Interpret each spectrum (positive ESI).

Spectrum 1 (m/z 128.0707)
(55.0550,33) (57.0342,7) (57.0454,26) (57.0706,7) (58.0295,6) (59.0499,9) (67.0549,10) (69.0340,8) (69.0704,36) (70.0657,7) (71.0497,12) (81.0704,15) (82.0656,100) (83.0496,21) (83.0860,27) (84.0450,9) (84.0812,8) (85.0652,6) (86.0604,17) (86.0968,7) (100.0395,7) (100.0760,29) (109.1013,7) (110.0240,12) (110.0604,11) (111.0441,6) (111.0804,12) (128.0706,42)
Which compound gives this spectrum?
Fragments: 82.0656 C5H8N+, 69.0704 C5H9+, 55.0550 C4H7+. Composition C6H10NO2+; not identified further. Observed at 0.1 min.

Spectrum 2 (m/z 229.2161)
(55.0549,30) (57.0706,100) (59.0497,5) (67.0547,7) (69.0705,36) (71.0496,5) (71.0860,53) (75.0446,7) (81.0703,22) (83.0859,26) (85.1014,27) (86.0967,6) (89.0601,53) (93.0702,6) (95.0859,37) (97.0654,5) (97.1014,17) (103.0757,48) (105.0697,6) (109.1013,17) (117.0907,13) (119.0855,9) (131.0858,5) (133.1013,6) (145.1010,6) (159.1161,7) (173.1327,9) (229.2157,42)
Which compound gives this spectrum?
Main product ions: 103.0757 C5H11O2+, 71.0860 C5H11+, 57.0706 C4H9+. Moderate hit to Myristic acid, CCCCCCCCCCCCCC(=O)O; C14H28O2 as [M+H]+. The formula is firmer than the structure. Alternative with the same formula: FA 14:0. Observed at 0.1 min.

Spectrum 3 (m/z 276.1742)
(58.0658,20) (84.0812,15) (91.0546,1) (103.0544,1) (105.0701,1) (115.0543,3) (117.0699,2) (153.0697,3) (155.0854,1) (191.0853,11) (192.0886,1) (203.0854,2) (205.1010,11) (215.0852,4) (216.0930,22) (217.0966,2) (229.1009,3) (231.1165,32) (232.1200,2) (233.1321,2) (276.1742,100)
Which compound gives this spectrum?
Fragment formulas: 231.1165 C18H15+, 191.0853 C15H11+, 84.0812 C5H10N+, 58.0658 C3H8N+. Likely formula C20H21N ([M+H]+, ion C20H22N+). Class: Dibenzocycloheptenes. Observed at 4.4 min.
Possible structures for C20H21N [M+H]+ (probability): cyclobenzaprine, CN(C)CCC=C1c2ccccc2C=Cc2ccccc21 47% | CN(C)CCC=C1C=c2ccccc2=Cc2ccccc21 6% | other 47%

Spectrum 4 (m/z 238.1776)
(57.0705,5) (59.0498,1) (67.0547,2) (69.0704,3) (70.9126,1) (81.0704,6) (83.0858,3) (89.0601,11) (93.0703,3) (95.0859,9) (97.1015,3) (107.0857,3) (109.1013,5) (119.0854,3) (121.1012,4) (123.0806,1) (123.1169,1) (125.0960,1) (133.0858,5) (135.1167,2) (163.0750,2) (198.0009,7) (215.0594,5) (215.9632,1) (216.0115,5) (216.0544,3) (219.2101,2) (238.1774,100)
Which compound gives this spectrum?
Composition C12H25NNaO2+; not identified further. This ion alone may not settle the call. Observed at 4.2 min.

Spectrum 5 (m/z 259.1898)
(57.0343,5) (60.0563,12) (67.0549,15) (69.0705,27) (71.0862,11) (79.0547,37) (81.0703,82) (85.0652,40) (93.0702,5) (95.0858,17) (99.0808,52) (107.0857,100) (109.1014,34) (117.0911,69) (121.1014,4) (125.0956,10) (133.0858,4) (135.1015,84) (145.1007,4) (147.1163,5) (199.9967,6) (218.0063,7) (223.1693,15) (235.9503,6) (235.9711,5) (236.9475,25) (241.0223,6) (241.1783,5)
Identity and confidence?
Main product ions: 135.1015 C6H15O3+, 117.0911 C6H13O2+, 107.0857 C8H11+, 99.0808 C6H11O+, 85.0652 C5H9O+, 81.0703 C6H9+. Likely formula C14H26O4 ([M+H]+, ion C14H27O4+). Observed at 4.1 min.

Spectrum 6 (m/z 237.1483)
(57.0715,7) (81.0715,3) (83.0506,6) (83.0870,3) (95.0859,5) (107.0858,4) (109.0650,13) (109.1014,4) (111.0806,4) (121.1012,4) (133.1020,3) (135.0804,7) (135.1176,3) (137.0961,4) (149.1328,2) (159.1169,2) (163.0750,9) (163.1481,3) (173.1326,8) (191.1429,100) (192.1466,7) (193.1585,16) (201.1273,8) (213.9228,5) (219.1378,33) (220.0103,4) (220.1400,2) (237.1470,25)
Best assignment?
Assigned ions: 219.1378 C14H19O2+, 191.1429 C13H19O+. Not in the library, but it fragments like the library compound (CC(C(=O)O)=C1CCC2(C)CCC(O)C(C)C2C1=O) offset by -30.0106 = -CH2O. That gives C14H20O3 ([M+H]+). Treat the relationship as a lead only. Observed at 5.0 min.

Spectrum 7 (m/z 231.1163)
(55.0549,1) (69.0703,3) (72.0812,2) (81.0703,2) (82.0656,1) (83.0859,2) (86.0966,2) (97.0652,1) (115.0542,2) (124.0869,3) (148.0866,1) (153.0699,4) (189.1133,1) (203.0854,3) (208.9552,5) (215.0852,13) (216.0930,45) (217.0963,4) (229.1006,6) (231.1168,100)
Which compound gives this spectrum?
Assigned ions: 215.0852 C17H11+, 153.0699 C12H9+. Composition C18H15+; not identified further. Observed at 4.6 min.

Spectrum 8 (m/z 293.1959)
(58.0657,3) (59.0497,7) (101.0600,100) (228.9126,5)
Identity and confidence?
Composition C14H29O6+; not identified further. Observed at 4.0 min.

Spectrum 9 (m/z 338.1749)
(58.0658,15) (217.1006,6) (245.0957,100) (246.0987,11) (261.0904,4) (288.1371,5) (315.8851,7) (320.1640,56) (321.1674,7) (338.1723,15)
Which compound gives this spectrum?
Assigned ions: 320.1640 C21H22NO2+, 245.0957 C18H13O+, 58.0658 C3H8N+. Tentative composition C21H24NO3+. Observed at 4.1 min.

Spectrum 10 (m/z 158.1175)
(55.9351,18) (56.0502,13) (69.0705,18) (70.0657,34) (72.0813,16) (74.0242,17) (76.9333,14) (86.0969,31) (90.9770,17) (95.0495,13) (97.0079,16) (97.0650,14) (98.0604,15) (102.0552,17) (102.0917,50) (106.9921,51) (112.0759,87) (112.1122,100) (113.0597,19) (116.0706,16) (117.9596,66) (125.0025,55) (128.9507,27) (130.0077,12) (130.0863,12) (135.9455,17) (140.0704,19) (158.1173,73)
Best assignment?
Assigned ions: 112.1122 C7H14N+, 112.0759 C6H10NO+. Composition C8H16NO2+; not identified further. Observed at 6.6 min.

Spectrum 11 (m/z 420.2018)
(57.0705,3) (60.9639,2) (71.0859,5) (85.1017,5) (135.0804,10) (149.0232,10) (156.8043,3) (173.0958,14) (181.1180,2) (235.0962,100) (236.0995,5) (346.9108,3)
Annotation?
Likely formula C22H26O7 ([M+NH4]+, ion C22H30NO7+). Observed at 5.0 min.
Possible structures for C22H26O7 [M+NH4]+ (probability): CC(C)(c1ccc(OCC(O)CO)cc1)c1ccc(OCC2COC(=O)O2)cc1 (in silico) 21% | other 79%

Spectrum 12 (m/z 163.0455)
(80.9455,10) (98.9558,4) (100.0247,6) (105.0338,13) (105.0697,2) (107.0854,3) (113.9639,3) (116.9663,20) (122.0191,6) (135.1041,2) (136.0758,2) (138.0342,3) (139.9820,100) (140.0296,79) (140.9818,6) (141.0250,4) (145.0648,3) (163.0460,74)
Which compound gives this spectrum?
Not annotated. Observed at 5.8 min.

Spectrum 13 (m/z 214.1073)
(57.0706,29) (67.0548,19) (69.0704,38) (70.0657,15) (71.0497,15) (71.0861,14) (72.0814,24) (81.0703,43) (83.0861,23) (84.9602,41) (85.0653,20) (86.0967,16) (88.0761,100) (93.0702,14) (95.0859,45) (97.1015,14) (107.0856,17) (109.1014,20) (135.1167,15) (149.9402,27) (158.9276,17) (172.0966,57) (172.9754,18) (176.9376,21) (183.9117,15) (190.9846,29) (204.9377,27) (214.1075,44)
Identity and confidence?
Peaks explained: 172.0966 C8H14NO3+, 95.0859 C7H11+, 81.0703 C6H9+, 69.0704 C5H9+. Composition C10H16NO4+; not identified further. Observed at 1.1 min.

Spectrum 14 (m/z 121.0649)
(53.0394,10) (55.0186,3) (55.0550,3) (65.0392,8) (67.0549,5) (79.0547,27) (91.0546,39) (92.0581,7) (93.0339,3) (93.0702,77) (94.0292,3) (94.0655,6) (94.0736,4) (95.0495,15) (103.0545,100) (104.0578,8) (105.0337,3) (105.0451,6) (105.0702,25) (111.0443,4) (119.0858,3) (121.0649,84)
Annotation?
Fragment formulas: 103.0545 C8H7+, 95.0495 C6H7O+, 93.0702 C7H9+, 91.0546 C7H7+, 79.0547 C6H7+, 53.0394 C4H5+. Composition C8H9O+; not identified further. Class: Benzene and substituted derivatives. Observed at 0.1 min.

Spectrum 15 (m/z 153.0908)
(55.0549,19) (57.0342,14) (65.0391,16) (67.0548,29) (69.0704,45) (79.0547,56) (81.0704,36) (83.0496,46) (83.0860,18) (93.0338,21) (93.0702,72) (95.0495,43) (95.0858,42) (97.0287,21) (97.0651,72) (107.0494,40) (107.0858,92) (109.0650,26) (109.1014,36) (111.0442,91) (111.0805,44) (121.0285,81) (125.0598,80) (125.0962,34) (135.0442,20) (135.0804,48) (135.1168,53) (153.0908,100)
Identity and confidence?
Fragments: 125.0598 C7H9O2+, 111.0442 C6H7O2+, 107.0858 C8H11+, 93.0702 C7H9+. Composition C9H13O2+; not identified further. Observed at 0.2 min.

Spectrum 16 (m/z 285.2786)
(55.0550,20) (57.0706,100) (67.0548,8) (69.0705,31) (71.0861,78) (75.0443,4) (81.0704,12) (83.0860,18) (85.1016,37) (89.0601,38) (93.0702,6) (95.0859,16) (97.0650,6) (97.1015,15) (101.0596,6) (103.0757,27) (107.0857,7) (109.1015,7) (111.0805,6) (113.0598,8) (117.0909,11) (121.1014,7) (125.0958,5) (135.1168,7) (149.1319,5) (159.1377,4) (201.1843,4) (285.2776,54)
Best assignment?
Assigned ions: 71.0861 C5H11+, 57.0706 C4H9+. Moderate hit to Methyl heptadecanoate, CCCCCCCCCCCCCCCCC(=O)OC; C18H36O2 as [M+H]+. The formula is firmer than the structure. The spectrum does not place double bonds or branches. Observed at 0.1 min.

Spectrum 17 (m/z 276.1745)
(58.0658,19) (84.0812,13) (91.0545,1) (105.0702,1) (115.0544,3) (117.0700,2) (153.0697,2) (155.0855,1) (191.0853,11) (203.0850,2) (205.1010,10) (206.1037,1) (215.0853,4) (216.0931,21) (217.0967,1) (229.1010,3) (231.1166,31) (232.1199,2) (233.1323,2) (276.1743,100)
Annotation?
Fragments: 231.1166 C18H15+, 191.0853 C15H11+, 84.0812 C5H10N+, 58.0658 C3H8N+. Likely formula C20H21N ([M+H]+, ion C20H22N+). Class: Dibenzocycloheptenes. Observed at 4.8 min.
Possible structures for C20H21N [M+H]+ (probability): cyclobenzaprine, CN(C)CCC=C1c2ccccc2C=Cc2ccccc21 47% | CN(C)CCC=C1C=c2ccccc2=Cc2ccccc21 6% | other 47%

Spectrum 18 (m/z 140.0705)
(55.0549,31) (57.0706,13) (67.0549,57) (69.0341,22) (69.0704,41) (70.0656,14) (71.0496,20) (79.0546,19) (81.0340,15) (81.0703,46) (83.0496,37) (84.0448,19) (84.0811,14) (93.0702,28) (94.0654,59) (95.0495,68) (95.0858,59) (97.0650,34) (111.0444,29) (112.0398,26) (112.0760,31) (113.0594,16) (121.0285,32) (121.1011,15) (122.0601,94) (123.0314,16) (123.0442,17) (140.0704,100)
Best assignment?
Main product ions: 122.0601 C7H8NO+, 95.0495 C6H7O+, 94.0654 C6H8N+, 67.0549 C5H7+. Composition C7H10NO2+; not identified further. Observed at 0.1 min.

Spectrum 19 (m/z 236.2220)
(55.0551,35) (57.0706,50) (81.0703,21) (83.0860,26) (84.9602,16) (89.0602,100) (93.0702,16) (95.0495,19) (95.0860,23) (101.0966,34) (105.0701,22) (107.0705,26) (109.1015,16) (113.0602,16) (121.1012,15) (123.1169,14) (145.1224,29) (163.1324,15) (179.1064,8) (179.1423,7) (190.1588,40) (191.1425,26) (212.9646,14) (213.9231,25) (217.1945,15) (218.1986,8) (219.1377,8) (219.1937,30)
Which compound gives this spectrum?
Main product ions: 101.0966 C6H13O+, 83.0860 C6H11+, 57.0706 C4H9+, 55.0551 C4H7+. Likely formula C12H26O3 ([M+NH4]+, ion C12H30NO3+). Class: Organooxygen compounds. Observed at 6.0 min.
Possible structures for C12H26O3 [M+NH4]+ (probability): 1-[2-(2-butoxyethoxy)ethoxy]butane, CCCCOCCOCCOCCCC 49% | other 51%

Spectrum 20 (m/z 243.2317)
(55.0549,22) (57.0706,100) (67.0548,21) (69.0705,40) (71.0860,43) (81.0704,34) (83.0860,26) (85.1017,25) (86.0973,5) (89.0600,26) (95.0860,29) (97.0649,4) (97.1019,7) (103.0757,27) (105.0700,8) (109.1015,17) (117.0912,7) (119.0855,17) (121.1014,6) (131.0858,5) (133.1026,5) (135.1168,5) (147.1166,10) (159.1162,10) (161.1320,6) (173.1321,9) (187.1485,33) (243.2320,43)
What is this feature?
Main product ions: 71.0860 C5H11+, 57.0706 C4H9+. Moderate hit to Pentadecanoic acid, C(CCCC)CCCCCCCCCC(=O)O; C15H30O2 as [M+H]+. The formula is firmer than the structure. Lipid shorthand: FA 15:0. The spectrum does not place double bonds or branches. Observed at 0.1 min.

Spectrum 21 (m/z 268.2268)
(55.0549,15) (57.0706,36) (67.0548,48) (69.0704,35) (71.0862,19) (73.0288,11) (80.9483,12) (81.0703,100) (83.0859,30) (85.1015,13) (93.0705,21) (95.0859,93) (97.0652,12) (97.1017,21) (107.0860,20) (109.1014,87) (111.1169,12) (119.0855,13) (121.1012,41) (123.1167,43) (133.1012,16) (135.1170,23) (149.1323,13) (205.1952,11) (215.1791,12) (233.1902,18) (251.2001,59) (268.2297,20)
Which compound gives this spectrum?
Fragments: 95.0859 C7H11+, 81.0703 C6H9+. Composition C16H30NO2+; not identified further. Observed at 5.8 min.

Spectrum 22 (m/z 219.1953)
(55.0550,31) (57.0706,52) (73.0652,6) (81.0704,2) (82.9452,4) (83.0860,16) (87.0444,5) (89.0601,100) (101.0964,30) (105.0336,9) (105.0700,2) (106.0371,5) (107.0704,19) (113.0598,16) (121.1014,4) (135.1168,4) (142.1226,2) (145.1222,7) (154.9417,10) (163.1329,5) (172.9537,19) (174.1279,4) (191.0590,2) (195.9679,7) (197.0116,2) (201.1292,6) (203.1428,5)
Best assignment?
Peaks explained: 101.0964 C6H13O+, 57.0706 C4H9+, 55.0550 C4H7+. Composition C12H27O3+; not identified further. Class: Organooxygen compounds. Possibly an in-source product of scan 19. Observed at 6.0 min.

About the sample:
Instrument: Q Exactive
Method: C18 positive ESI Q Exactive Plus
Run type: standard
Study: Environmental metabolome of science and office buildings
